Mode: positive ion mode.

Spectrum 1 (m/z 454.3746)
{(81.0704, 5%) (C6H9+);(83.0860, 5%) (C6H11+);(85.1017, 19%) (C6H13+);(87.0446, 6%) (C4H7O2+);(89.0602, 100%) (C4H9O2+);(90.0635, 5%);(93.0702, 4%);(95.0859, 5%) (C7H11+);(97.1015, 5%) (C7H13+);(100.0761, 7%);(107.0858, 4%) (C8H11+);(109.1014, 5%) (C8H13+);(117.0911, 3%);(133.0859, 53%);(134.0892, 4%);(177.1120, 17%) (C8H17O4+);(227.1755, 6%);(228.1592, 28%) (C12H22NO3+);(243.2315, 5%) (C15H31O2+);(268.2633, 10%);(283.1747, 15%) (C12H27O7+);(437.3467, 13%) (C23H49O7+ loss of NH3);(438.3539, 5%)}
Assignment: Ion formula C23H52NO7+; adduct and structure open. Confidence 0.99. Eluted at 325 s.

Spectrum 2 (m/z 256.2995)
{(85.1017, 1%) (C6H13+);(240.2680, 1%) (C16H34N+ loss of CH4);(256.2995, 100%) (C17H38N+ (precursor))}
Assignment: Ion formula C17H38N+; adduct and structure open. Confidence 0.99. Eluted at 314 s.

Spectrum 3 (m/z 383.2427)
{(79.0547, 33%) (C6H7+);(81.0704, 59%) (C6H9+);(83.0860, 40%) (C6H11+);(91.0546, 24%) (C7H7+);(93.0703, 51%) (C7H9+);(95.0859, 87%) (C7H11+);(97.0652, 27%) (C6H9O+);(97.1016, 29%) (C7H13+);(99.0444, 25%) (C5H7O2+);(105.0702, 24%) (C8H9+);(107.0858, 50%) (C8H11+);(109.1014, 76%) (C8H13+);(111.0808, 25%) (C7H11O+);(119.0856, 29%) (C9H11+);(121.1013, 59%) (C9H13+);(125.0961, 40%) (C8H13O+);(133.1012, 32%);(135.0803, 26%) (C9H11O+);(135.1167, 52%) (C10H15+);(193.1226, 31%) (C12H17O2+);(240.2321, 29%);(263.2044, 29%);(273.1847, 23%) (C18H25O2+);(282.2833, 36%);(291.1950, 55%) (C18H27O3+ loss of C3H8O3);(365.2320, 100%) (C21H33O5+ loss of H2O);(366.2408, 25%) (C21H34O5+•);(383.2418, 98%) (C21H35O6+ (precursor))}
Assignment: Tentative composition C21H35O6+. Another ion of the same compound would help confirm this. Confidence 0.89. Eluted at 301 s.

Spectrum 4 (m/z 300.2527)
{(81.0704, 4%) (C6H9+);(85.1017, 4%) (C6H13+);(90.0554, 100%) (C3H8NO2+);(91.0586, 4%);(95.0859, 8%) (C7H11+);(109.1014, 4%) (C8H13+);(211.2054, 10%) (C14H27O+ loss of C3H7NO2);(240.2318, 17%) (C15H30NO+ loss of C2H4O2);(282.2423, 19%) (C17H32NO2+ loss of H2O);(283.2458, 5%);(300.2530, 5%) (C17H34NO3+ (precursor))}
Assignment: Ion C17H34NO3+, likely [M+H]+ of C17H33NO3; structure open. Likely class: Carboxylic acids and derivatives. Confidence 0.99. Eluted at 321 s.
Possible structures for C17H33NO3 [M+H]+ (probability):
- 0.38 3-(tetradecanoylamino)propanoic acid, CCCCCCCCCCCCCC(=O)NCCC(=O)O
- 0.62 something else

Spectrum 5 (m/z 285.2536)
{(81.0704, 7%) (C6H9+);(83.0861, 3%);(85.0765, 100%) (C4H9N2+);(85.1017, 4%);(86.0605, 97%) (C4H8NO+);(87.0637, 5%);(95.0858, 10%) (C7H11+);(103.0869, 82%) (C4H11N2O+);(104.0901, 4%);(109.1014, 7%) (C8H13+);(183.1741, 8%) (C12H23O+);(212.2001, 3%);(240.2317, 64%) (C15H30NO+ loss of CH3NO);(241.2352, 12%);(244.2268, 3%);(254.2110, 24%) (C15H28NO2+ loss of CH5N);(255.2144, 5%);(257.2581, 8%) (C15H33N2O+ loss of CO);(267.2424, 5%) (C16H31N2O+ loss of H2O);(268.2629, 4%);(285.2530, 18%) (C16H33N2O2+ (precursor))}
Assignment: Ion C16H33N2O2+, likely [M+H]+ of C16H32N2O2; structure open. Confidence 0.87. Eluted at 295 s.
Possible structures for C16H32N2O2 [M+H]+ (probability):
- 0.16 N-(4-amino-4-oxobutyl)dodecanamide, CCCCCCCCCCCC(=O)NCCCC(N)=O
- 0.04 CCCCCCCCCCCC(=O)NCCCNC=O (in silico)
- 0.80 something else

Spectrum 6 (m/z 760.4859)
{(81.0704, 17%) (C6H9+);(83.0860, 17%) (C6H11+);(87.0445, 36%) (C4H7O2+);(89.0602, 99%) (C4H9O2+);(93.0702, 11%) (C7H9+);(95.0859, 18%) (C7H11+);(97.1015, 38%) (C7H13+);(101.0601, 12%) (C5H9O2+);(107.0858, 23%) (C8H11+);(109.1015, 19%) (C8H13+);(123.0804, 10%) (C8H11O+);(125.0961, 58%) (C8H13O+);(133.0859, 54%);(135.0803, 12%) (C9H11O+);(153.0909, 13%) (C9H13O2+);(171.1014, 14%) (C9H15O3+);(177.1119, 17%) (C8H17O4+);(189.1119, 52%) (C9H17O4+);(193.1222, 12%) (C12H17O2+);(227.1274, 100%) (C12H19O4+);(228.1309, 13%);(245.1376, 15%) (C12H21O5+);(275.1997, 13%) (C18H27O2+);(293.2105, 19%) (C18H29O3+);(309.2780, 16%) (C20H37O2+);(397.2214, 23%) (C21H33O7+);(399.2377, 16%) (C21H35O7+);(415.2320, 26%) (C21H35O8+)}
Assignment: Ion C39H70NO13+, likely [M+NH4]+ of C39H66O13; structure open. Confidence 0.95. Eluted at 311 s.

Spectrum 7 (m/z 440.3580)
{(81.0704, 4%) (C6H9+);(83.0860, 6%) (C6H11+);(85.1016, 23%) (C6H13+);(87.0445, 3%);(89.0601, 100%) (C4H9O2+);(90.0633, 5%);(95.0858, 5%) (C7H11+);(97.1015, 4%);(100.0759, 5%);(117.0910, 4%);(133.0858, 51%);(134.0891, 4%);(141.1636, 4%);(177.1119, 16%) (C8H17O4+);(185.1896, 4%);(228.1591, 3%);(229.2158, 9%) (C14H29O2+);(240.2317, 26%) (C15H30NO+);(241.1907, 12%);(242.1745, 81%) (C13H24NO3+);(243.1778, 7%);(253.2633, 6%);(259.2013, 4%);(271.2738, 13%);(273.2418, 4%);(283.1746, 16%) (C12H27O7+);(423.3305, 19%) (C22H47O7+ loss of NH3);(424.3356, 7%)}
Assignment: Ion formula C22H50NO7+; adduct and structure open. Confidence 1.00. Eluted at 316 s.

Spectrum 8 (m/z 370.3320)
{(95.0859, 3%);(107.0858, 9%) (C8H11+);(125.0961, 8%) (C8H13O+);(135.0804, 4%) (C9H11O+);(153.0908, 7%) (C9H13O2+);(198.2215, 9%) (C13H28N+);(200.2371, 100%) (C13H30N+);(201.2404, 16%);(268.2631, 20%) (C17H34NO+);(324.3255, 24%) (C21H42NO+ loss of CH2O2);(325.3288, 7%);(352.3206, 94%) (C22H42NO2+ loss of H2O);(353.3238, 29%);(370.3317, 15%) (C22H44NO3+ (precursor))}
Assignment: Ion C22H44NO3+, likely [M+H]+ of C22H43NO3; structure open. Likely class: Fatty Acyls. Confidence 0.98. Eluted at 339 s.

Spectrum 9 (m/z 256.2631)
{(81.0703, 1%) (C6H9+);(83.0860, 1%) (C6H11+);(85.1016, 1%) (C6H13+);(88.0761, 10%) (C4H10NO+);(95.0860, 1%) (C7H11+);(97.1014, 1%) (C7H13+);(100.0759, 1%) (C5H10NO+);(102.0916, 6%) (C5H12NO+);(116.1071, 2%) (C6H14NO+);(130.1227, 1%) (C7H16NO+);(256.2631, 100%) (C16H34NO+ (precursor))}
Assignment: Formula C16H33NO, ion [M+H]+. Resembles Palmitamide (CCCCCCCCCCCCCCCC(N)=O) but not peak for peak; possibly an isomer. Branching and double-bond position are not determined by this spectrum. Eluted at 342 s.

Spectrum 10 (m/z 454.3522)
{(81.0704, 19%) (C6H9+);(83.0860, 11%) (C6H11+);(85.1016, 10%) (C6H13+);(87.0445, 44%) (C4H7O2+);(89.0601, 33%);(93.0703, 10%) (C7H9+);(95.0859, 21%) (C7H11+);(97.0651, 12%) (C6H9O+);(97.1015, 11%) (C7H13+);(107.0857, 11%) (C8H11+);(109.1014, 17%) (C8H13+);(111.1171, 10%) (C8H15+);(121.1013, 12%) (C9H13+);(125.0597, 11%) (C7H9O2+);(133.0873, 19%);(143.0702, 100%) (C7H11O3+);(254.2474, 12%) (C16H32NO+);(268.2631, 11%) (C17H34NO+);(359.2936, 14%) (C24H39O2+ loss of C2H9NO3);(373.3096, 34%) (C25H41O2+ loss of CH7NO3);(374.3130, 10%);(383.2939, 22%) (C26H39O2+ loss of H9NO3);(391.3201, 36%) (C25H43O3+ loss of CH5NO2);(392.3229, 13%);(401.3044, 28%) (C26H41O3+ loss of 2 H2O + NH3);(402.3080, 11%);(419.3148, 40%) (C26H43O4+ loss of H2O + NH3);(420.3182, 15%)}
Assignment: Ion C26H48NO5+, likely [M+NH4]+ of C26H44O5; structure open. Confidence 0.93. Eluted at 338 s.
Possible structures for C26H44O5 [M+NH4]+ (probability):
- 0.07 CCCCCCCCC=CCCCCCCCC=C1CC(CO)(COC(C)=O)OC1=O
- 0.07 stolonic acid B, CCCCC=CC=CCCCCCCCCC1CCC(C2CCC(CC(=O)O)OO2)O1
- 0.86 something else

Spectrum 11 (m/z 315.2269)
{(81.0704, 9%) (C6H9+);(82.0656, 11%) (C5H8N+);(83.0496, 7%) (C5H7O+);(83.0860, 11%) (C6H11+);(93.0703, 8%) (C7H9+);(95.0858, 13%) (C7H11+);(97.1015, 9%) (C7H13+);(101.0600, 31%) (C5H9O2+);(107.0857, 10%) (C8H11+);(109.1014, 9%) (C8H13+);(110.0602, 15%) (C6H8NO+);(111.0442, 55%) (C6H7O2+);(128.0706, 7%) (C6H10NO2+);(129.0546, 56%) (C6H9O3+);(135.1167, 19%) (C10H15+);(147.0650, 17%) (C6H11O4+);(149.0595, 8%) (C9H9O2+);(152.1432, 100%) (C10H18N+);(153.1272, 18%) (C10H17O+);(153.1466, 14%);(170.1535, 10%) (C10H20NO+);(171.1377, 20%) (C10H19O2+);(254.2110, 16%) (C15H28NO2+ loss of CH3NO2);(254.2472, 6%);(256.2264, 6%) (C15H30NO2+ loss of CHNO2);(280.1904, 5%) (C16H26NO3+ loss of H2O + NH3);(298.2007, 47%) (C16H28NO4+ loss of NH3);(299.2028, 10%)}
Assignment: Tentative composition C16H31N2O4+. Confidence 0.88. Eluted at 281 s.

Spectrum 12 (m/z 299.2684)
{(99.0920, 100%) (C5H11N2+);(100.0759, 60%) (C5H10NO+);(101.0791, 4%);(117.1023, 22%) (C5H13N2O+);(240.2317, 49%) (C15H30NO+ loss of C2H5NO);(241.2350, 9%);(254.2473, 5%) (C16H32NO+ loss of CH3NO);(268.2629, 19%);(269.2662, 5%);(271.2737, 18%) (C16H35N2O+ loss of CO);(272.2769, 4%);(281.2581, 3%);(299.2681, 10%) (C17H35N2O2+ (precursor))}
Assignment: Ion C17H35N2O2+, likely [M+H]+ of C17H34N2O2; structure open. Confidence 0.94. Eluted at 299 s.
Possible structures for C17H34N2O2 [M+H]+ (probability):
- 0.08 CCCCCCCCCCCC(=O)NCCCN(C)C=O (in silico)
- 0.03 CCCCCCCCCCCC(=O)NCCCCNC=O (in silico)
- 0.89 something else

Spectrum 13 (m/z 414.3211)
{(89.0602, 3%);(97.1015, 5%) (C7H13+);(125.0961, 5%) (C8H13O+);(189.1119, 4%);(214.1435, 23%) (C11H20NO3+);(215.1272, 3%);(215.1469, 3%);(226.2162, 100%) (C14H28NO+);(227.2195, 18%);(244.2267, 13%) (C14H30NO2+)}
Assignment: Ion C23H44NO5+, likely [M+H]+ of C23H43NO5; structure open. Likely class: Fatty Acyls. Confidence 0.95. Eluted at 323 s.
Possible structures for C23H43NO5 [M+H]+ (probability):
- 0.13 CCCCCCCCCCCC(=O)NCCOC(=O)CCCCCCCC(=O)O (in silico)
- 0.87 something else

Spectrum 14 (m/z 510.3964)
{(83.0860, 4%);(85.1017, 14%) (C6H13+);(87.0445, 100%) (C4H7O2+);(88.0478, 4%);(89.0601, 43%) (C4H9O2+);(97.1016, 4%);(101.0600, 4%) (C5H9O2+);(103.0393, 46%) (C4H7O3+);(103.0756, 11%) (C5H11O2+);(117.0910, 3%);(131.0702, 7%) (C6H11O3+);(133.0859, 19%);(147.0650, 5%) (C6H11O4+);(147.1015, 7%) (C7H15O3+);(175.0966, 4%);(177.1120, 7%) (C8H17O4+);(255.2313, 3%);(283.1748, 3%);(297.1538, 5%) (C12H25O8+)}
Assignment: Ion C26H56NO8+, likely [M+NH4]+ of C26H52O8; structure open. Confidence 0.95. Eluted at 344 s.
Possible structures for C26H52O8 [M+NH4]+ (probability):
- 0.13 CCCCCCCCCCCCCCOCCOCCOCCOCCOCCOCC(=O)O
- 0.87 something else

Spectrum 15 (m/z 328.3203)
{(76.0398, 5%) (C2H6NO2+);(81.0704, 6%) (C6H9+);(83.0861, 4%) (C6H11+);(85.1017, 6%) (C6H13+);(86.0605, 2%);(90.0554, 50%) (C3H8NO2+);(91.0588, 2%);(95.0859, 8%) (C7H11+);(97.1015, 3%) (C7H13+);(100.0761, 2%);(104.0709, 24%) (C4H10NO2+);(109.1014, 5%) (C8H13+);(123.1171, 2%);(127.1118, 3%) (C8H15O+);(268.2631, 67%) (C17H34NO+ loss of C3H8O);(269.2664, 9%);(310.2753, 2%);(328.3205, 100%) (C20H42NO2+ (precursor))}
Assignment: Ion formula C20H42NO2+; adduct and structure open. Confidence 0.92. Eluted at 337 s.

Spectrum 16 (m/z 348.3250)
{(81.0704, 4%) (C6H9+);(83.0860, 7%) (C6H11+);(91.0546, 34%) (C7H7+);(92.0580, 4%);(93.0702, 2%) (C7H9+);(95.0859, 5%) (C7H11+);(97.1016, 7%) (C7H13+);(105.0704, 1%) (C8H9+);(107.0857, 2%) (C8H11+);(109.1013, 3%) (C8H13+);(111.1172, 3%) (C8H15+);(117.0700, 3%) (C9H9+);(119.0856, 5%) (C9H11+);(121.1012, 2%) (C9H13+);(135.0442, 2%);(135.0803, 9%) (C9H11O+);(136.1119, 23%) (C9H14N+);(137.1154, 3%);(140.0374, 3%);(147.1166, 1%) (C11H15+);(211.2054, 10%) (C14H27O+);(212.2089, 4%);(212.2372, 4%) (C14H30N+);(240.2679, 5%) (C16H34N+);(241.2711, 1%);(256.2632, 6%) (C16H34NO+ loss of C7H8);(331.1983, 3%);(348.3255, 100%) (C23H42NO+ (precursor))}
Assignment: Ion formula C23H42NO+; adduct and structure open. Confidence 1.00. Eluted at 302 s.

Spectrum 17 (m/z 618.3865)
{(80.0549, 12%);(81.0704, 18%) (C6H9+);(83.0860, 15%) (C6H11+);(87.0445, 32%) (C4H7O2+);(89.0601, 100%) (C4H9O2+);(93.0703, 12%) (C7H9+);(95.0859, 18%) (C7H11+);(97.1016, 37%) (C7H13+);(102.0679, 13%);(107.0858, 20%) (C8H11+);(109.1013, 16%) (C8H13+);(121.1007, 11%) (C9H13+);(123.1168, 12%) (C9H15+);(125.0961, 55%) (C8H13O+);(133.0859, 58%);(133.1005, 11%);(135.0802, 12%) (C9H11O+);(153.0909, 11%) (C9H13O2+);(171.1014, 13%) (C9H15O3+);(177.1120, 21%) (C8H17O4+);(189.1119, 51%) (C9H17O4+);(227.1274, 91%) (C12H19O4+);(245.1373, 12%);(397.2214, 32%) (C21H33O7+);(413.2533, 21%) (C22H37O7+);(415.2312, 38%) (C21H35O8+);(583.3478, 12%) (C31H51O10+ loss of H2O + NH3);(585.3262, 13%)}
Assignment: Ion C31H56NO11+, likely [M+NH4]+ of C31H52O11; structure open. Confidence 0.94. Eluted at 307 s.

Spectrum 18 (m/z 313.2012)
{(79.0548, 9%) (C6H7+);(81.0704, 25%) (C6H9+);(83.0496, 26%) (C5H7O+);(83.0860, 24%) (C6H11+);(85.0652, 9%) (C5H9O+);(93.0703, 25%) (C7H9+);(95.0858, 28%) (C7H11+);(97.0652, 16%) (C6H9O+);(97.1016, 12%) (C7H13+);(99.0808, 10%) (C6H11O+);(101.0600, 95%) (C5H9O2+);(107.0857, 23%) (C8H11+);(109.1013, 19%) (C8H13+);(111.0442, 100%) (C6H7O2+);(111.0805, 12%) (C7H11O+);(121.1012, 19%) (C9H13+);(123.1170, 9%) (C9H15+);(125.0961, 14%) (C8H13O+);(129.0546, 62%) (C6H9O3+);(135.1168, 10%) (C10H15+);(147.0650, 33%) (C6H11O4+);(149.0596, 27%) (C9H9O2+);(149.1323, 53%) (C11H17+);(167.1429, 38%) (C11H19O+);(185.1532, 10%) (C11H21O2+);(277.2199, 10%);(279.1992, 10%);(297.1480, 11%)}
Assignment: Ion formula C17H29O5+; adduct and structure open. Confidence 0.99. Eluted at 276 s.

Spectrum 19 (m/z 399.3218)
{(81.0704, 10%) (C6H9+);(83.0860, 11%) (C6H11+);(93.0703, 8%) (C7H9+);(95.0859, 11%) (C7H11+);(97.1015, 16%) (C7H13+);(100.0760, 7%) (C5H10NO+);(107.0858, 9%) (C8H11+);(109.1014, 23%) (C8H13+);(111.0807, 7%) (C7H11O+);(119.0856, 10%) (C9H11+);(125.0961, 19%) (C8H13O+);(168.1018, 7%) (C9H14NO2+);(181.1335, 11%) (C10H17N2O+);(189.1120, 12%) (C9H17O4+);(199.1439, 56%) (C10H19N2O2+);(200.1280, 87%) (C10H18NO3+);(201.1312, 11%);(217.1550, 7%) (C10H21N2O3+);(227.1267, 8%);(240.2318, 100%) (C15H30NO+);(241.2352, 19%);(254.2469, 8%) (C16H32NO+);(271.2740, 17%) (C16H35N2O+);(365.2317, 29%);(381.3107, 32%) (C22H41N2O3+ loss of H2O);(382.3143, 12%);(383.2441, 7%);(399.3204, 9%) (C22H43N2O4+ (precursor))}
Assignment: Ion C22H43N2O4+, likely [M+H]+ of C22H42N2O4; structure open. Confidence 0.94. Eluted at 301 s.

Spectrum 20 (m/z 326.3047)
{(76.0399, 36%) (C2H6NO2+);(79.0548, 4%);(81.0704, 27%) (C6H9+);(83.0861, 24%) (C6H11+);(85.1017, 10%) (C6H13+);(89.0602, 6%);(90.0554, 100%) (C3H8NO2+);(93.0702, 6%) (C7H9+);(95.0859, 35%) (C7H11+);(97.1015, 19%) (C7H13+);(99.0920, 5%);(100.0760, 5%) (C5H10NO+);(104.0709, 23%) (C4H10NO2+);(107.0858, 6%) (C8H11+);(109.1014, 25%) (C8H13+);(111.1170, 8%) (C8H15+);(121.1013, 12%) (C9H13+);(123.1169, 8%) (C9H15+);(127.1118, 15%) (C8H15O+);(135.1168, 9%) (C10H15+);(149.1322, 4%) (C11H17+);(247.2419, 4%);(265.2522, 3%);(268.2632, 9%) (C17H34NO+ loss of C3H6O);(308.2944, 12%) (C20H38NO+ loss of H2O);(309.2769, 25%);(310.2793, 9%);(326.3048, 73%) (C20H40NO2+ (precursor))}
Assignment: Ion formula C20H40NO2+; adduct and structure open. Confidence 1.00. Eluted at 339 s.

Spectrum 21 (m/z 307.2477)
{(89.0601, 100%) (C4H9O2+);(90.0634, 5%);(95.0858, 3%);(107.0705, 8%) (C4H11O3+);(133.0858, 48%);(134.0891, 4%);(151.0963, 8%) (C6H15O4+);(177.1121, 8%) (C8H17O4+);(195.1224, 49%) (C8H19O5+);(196.1259, 5%);(291.1946, 6%)}
Assignment: Ion C16H35O5+, likely [M+H]+ of C16H34O5; structure open. Confidence 0.99. Eluted at 286 s.
Possible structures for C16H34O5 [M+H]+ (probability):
- 0.34 CCCCCCCCOCCOCCOCCOCCO
- 0.66 something else

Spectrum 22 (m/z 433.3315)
{(81.0704, 31%) (C6H9+);(83.0860, 25%) (C6H11+);(85.1017, 16%) (C6H13+);(89.0602, 28%);(93.0703, 15%) (C7H9+);(95.0859, 42%) (C7H11+);(97.1015, 18%) (C7H13+);(107.0494, 28%) (C7H7O+);(107.0858, 22%) (C8H11+);(109.1014, 30%) (C8H13+);(111.1170, 15%) (C8H15+);(119.0857, 17%) (C9H11+);(121.1013, 17%) (C9H13+);(133.0874, 18%);(133.1027, 20%);(135.1167, 15%) (C10H15+);(145.1012, 17%) (C11H13+);(147.1168, 16%) (C11H15+);(161.1323, 16%) (C12H17+);(189.0909, 22%) (C12H13O2+);(273.2574, 26%) (C20H33+);(315.2676, 21%) (C22H35O+);(373.3095, 18%) (C25H41O2+ loss of C2H4O2);(379.2990, 16%) (C27H39O+ loss of 3 H2O);(397.3097, 69%) (C27H41O2+ loss of 2 H2O);(398.3128, 27%);(415.3201, 100%) (C27H43O3+ loss of H2O);(416.3234, 41%)}
Assignment: Ion formula C27H45O4+; adduct and structure open. Confidence 1.00. Eluted at 339 s.

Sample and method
Listed for the study as a whole: Homo sapiens, environmental samples
Acquired on: Orbitrap (Q-Exactive)
Study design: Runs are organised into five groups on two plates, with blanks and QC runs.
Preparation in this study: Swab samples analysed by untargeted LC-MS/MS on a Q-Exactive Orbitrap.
Sample metadata: material: swab
